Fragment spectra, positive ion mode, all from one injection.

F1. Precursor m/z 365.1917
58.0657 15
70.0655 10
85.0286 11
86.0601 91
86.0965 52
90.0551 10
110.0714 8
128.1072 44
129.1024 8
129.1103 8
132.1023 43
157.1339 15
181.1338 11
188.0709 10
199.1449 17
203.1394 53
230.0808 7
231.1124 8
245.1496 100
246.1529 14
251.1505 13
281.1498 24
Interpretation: Likely formula C15H28N2O8 ([M+H]+, ion C15H29N2O8+). Class: Carboxylic acids and derivatives. Retention time: 1.1 min.
Annotated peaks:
  58.0657 C3H8N+
  70.0655 C4H8N+
  85.0286 C4H5O2+
  86.0601 C4H8NO+
  86.0965 C5H12N+
  90.0551 C3H8NO2+
  128.1072 C7H14NO+
  129.1024 C6H13N2O+
  132.1023 C6H14NO2+
  157.1339 C8H17N2O+
  181.1338 C10H17N2O+
  188.0709 C11H10NO2+
  199.1449 C10H19N2O2+
  203.1394 C9H19N2O3+
  231.1124 C13H15N2O2+
  245.1496 C11H21N2O4+
  281.1498 C14H21N2O4+

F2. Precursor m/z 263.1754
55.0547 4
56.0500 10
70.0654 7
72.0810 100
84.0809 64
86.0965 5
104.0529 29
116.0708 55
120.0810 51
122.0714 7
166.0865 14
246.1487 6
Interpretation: Ion formula C15H23N2O2+; adduct and structure open. Retention time: 2.0 min.
Annotated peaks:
  55.0547 C4H7+
  56.0500 C3H6N+
  70.0654 C4H8N+
  72.0810 C4H10N+
  84.0809 C5H10N+
  86.0965 C5H12N+
  116.0708 C5H10NO2+
  120.0810 C8H10N+
  166.0865 C9H12NO2+
  246.1487 C15H20NO2+

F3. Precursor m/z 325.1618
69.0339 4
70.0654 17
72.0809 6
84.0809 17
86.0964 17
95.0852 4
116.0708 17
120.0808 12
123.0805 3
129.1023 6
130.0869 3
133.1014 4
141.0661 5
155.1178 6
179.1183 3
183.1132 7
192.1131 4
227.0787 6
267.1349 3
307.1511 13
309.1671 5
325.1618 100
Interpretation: Ion formula probably C13H21N6O4+. Retention time: 2.3 min.
Annotated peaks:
  69.0339 C4H5O+
  70.0654 C4H8N+
  72.0809 C4H10N+
  84.0809 C5H10N+
  86.0964 C5H12N+
  95.0852 C7H11+
  116.0708 C5H10NO2+
  120.0808 C8H10N+
  123.0805 C8H11O+
  129.1023 C6H13N2O+
  130.0869 C6H12NO2+
  141.0661 C6H9N2O2+
  155.1178 C8H15N2O+
  179.1183 C10H15N2O+
  183.1132 C9H15N2O2+
  192.1131 C10H14N3O+
  307.1511 C13H19N6O3+
  325.1618 precursor

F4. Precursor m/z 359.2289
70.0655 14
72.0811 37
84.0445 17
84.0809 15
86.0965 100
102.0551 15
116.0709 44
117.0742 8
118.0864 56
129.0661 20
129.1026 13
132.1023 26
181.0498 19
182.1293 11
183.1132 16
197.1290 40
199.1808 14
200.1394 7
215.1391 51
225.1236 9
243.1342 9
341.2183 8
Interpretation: Likely formula C16H30N4O5 ([M+H]+, ion C16H31N4O5+). Retention time: 1.9 min.
Annotated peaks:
  70.0655 C4H8N+
  72.0811 C4H10N+
  84.0445 C4H6NO+
  84.0809 C5H10N+
  86.0965 C5H12N+
  102.0551 C4H8NO2+
  116.0709 C5H10NO2+
  118.0864 C5H12NO2+
  129.0661 C5H9N2O2+
  129.1026 C6H13N2O+
  132.1023 C6H14NO2+
  181.0498 C9H9O4+
  182.1293 C9H16N3O+
  183.1132 C9H15N2O2+
  197.1290 C10H17N2O2+
  199.1808 C11H23N2O+
  200.1394 C9H18N3O2+
  215.1391 C10H19N2O3+
  225.1236 C11H17N2O3+
  243.1342 C11H19N2O4+
  341.2183 C16H29N4O4+

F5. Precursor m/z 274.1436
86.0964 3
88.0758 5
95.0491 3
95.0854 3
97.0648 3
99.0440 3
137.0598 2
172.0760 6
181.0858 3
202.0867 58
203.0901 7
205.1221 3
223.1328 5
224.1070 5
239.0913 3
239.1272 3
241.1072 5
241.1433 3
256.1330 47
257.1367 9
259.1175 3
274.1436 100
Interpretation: Ion formula C16H20NO3+; adduct and structure open. Retention time: 2.4 min.
Structure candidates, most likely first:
  Edulinine, COc1c(CC(O)C(C)(C)O)c(=O)n(C)c2ccccc12 as [M+H-H2O]+ (7%)
  Orijanone, COc1c(CC(=O)C(C)C)c(=O)n(C)c2ccccc12 as [M+H]+ (5%)
  COc1c2c(nc3c(C)cccc13)OC(C(C)(C)O)C2 as [M+H]+ (in silico) (3%)
  none of these (85%)
Annotated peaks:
  86.0964 C5H12N+
  88.0758 C4H10NO+
  95.0491 C6H7O+
  95.0854 C7H11+
  97.0648 C6H9O+
  99.0440 C5H7O2+
  137.0598 C8H9O2+
  172.0760 C11H10NO+
  181.0858 C10H13O3+
  202.0867 C12H12NO2+
  205.1221 C13H17O2+
  224.1070 C15H14NO+
  256.1330 C16H18NO2+
  274.1436 precursor

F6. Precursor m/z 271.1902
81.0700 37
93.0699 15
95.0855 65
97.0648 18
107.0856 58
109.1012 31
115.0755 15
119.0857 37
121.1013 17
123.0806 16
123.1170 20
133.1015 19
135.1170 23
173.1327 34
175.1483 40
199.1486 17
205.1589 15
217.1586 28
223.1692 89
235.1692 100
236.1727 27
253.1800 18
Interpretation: Formula C15H26O4 ([M+H]+), rings plus double bonds: 3. No structure assigned. Retention time: 2.5 min.
Annotated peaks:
  81.0700 C6H9+
  93.0699 C7H9+
  95.0855 C7H11+
  97.0648 C6H9O+
  107.0856 C8H11+
  109.1012 C8H13+
  115.0755 C6H11O2+
  119.0857 C9H11+
  121.1013 C9H13+
  123.0806 C8H11O+
  123.1170 C9H15+
  133.1015 C10H13+
  135.1170 C10H15+
  173.1327 C13H17+
  175.1483 C13H19+
  199.1486 C15H19+
  205.1589 C14H21O+
  217.1586 C15H21O+
  223.1692 C14H23O2+
  235.1692 C15H23O2+
  253.1800 C15H25O3+

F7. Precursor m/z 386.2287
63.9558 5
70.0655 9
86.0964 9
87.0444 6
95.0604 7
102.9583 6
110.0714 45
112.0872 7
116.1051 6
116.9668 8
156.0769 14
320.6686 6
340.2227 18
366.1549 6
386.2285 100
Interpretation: Ion formula probably C18H32N3O6+. Class: Carboxylic acids and derivatives. Retention time: 1.8 min.
Annotated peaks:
  70.0655 C4H8N+
  86.0964 C5H12N+
  87.0444 C4H7O2+
  95.0604 C5H7N2+
  110.0714 C5H8N3+
  112.0872 C5H10N3+
  156.0769 C6H10N3O2+
  340.2227 C17H30N3O4+
  386.2285 precursor

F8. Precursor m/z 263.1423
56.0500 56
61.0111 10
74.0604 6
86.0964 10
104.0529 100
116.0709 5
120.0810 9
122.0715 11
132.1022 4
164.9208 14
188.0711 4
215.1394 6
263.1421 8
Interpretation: Likely formula C11H22N2O3S ([M+H]+, ion C11H23N2O3S+). Class: Carboxylic acids and derivatives. Retention time: 1.9 min.
Structure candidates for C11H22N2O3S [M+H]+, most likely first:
  methionylisoleucine, CCC(C)C(NC(=O)C(N)CCSC)C(=O)O (30%)
  Met-Leu, CSCCC(N)C(=O)NC(CC(C)C)C(=O)O (17%)
  none of these (53%)
Annotated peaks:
  56.0500 C3H6N+
  61.0111 C2H5S+
  74.0604 C3H8NO+
  86.0964 C5H12N+
  104.0529 C4H10NS+
  116.0709 C5H10NO2+
  120.0810 C8H10N+
  132.1022 C6H14NO2+
  215.1394 C10H19N2O3+
  263.1421 precursor

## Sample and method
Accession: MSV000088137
